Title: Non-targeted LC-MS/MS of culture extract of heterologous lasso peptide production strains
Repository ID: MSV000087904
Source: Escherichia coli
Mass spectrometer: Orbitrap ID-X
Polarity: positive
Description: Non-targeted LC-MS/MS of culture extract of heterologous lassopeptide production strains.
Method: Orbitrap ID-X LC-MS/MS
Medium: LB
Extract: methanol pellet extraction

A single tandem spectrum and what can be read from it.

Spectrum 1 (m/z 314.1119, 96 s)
61.011 = 20,
70.065 = 100 "C4H8N+",
71.069 = 13,
84.045 = 31 "C4H6NO+",
84.081 = 46 "C5H10N+",
86.097 = 26 "C5H12N+",
104.053 = 35,
110.072 = 28 "C5H8N3+",
129.103 = 19 "C6H13N2O+",
314.115 = 15
Interpretation: Composition C14H17N3NaO4+; not identified further. Likely class: Carboxylic acids and derivatives. Another ion of the same compound would help confirm this.
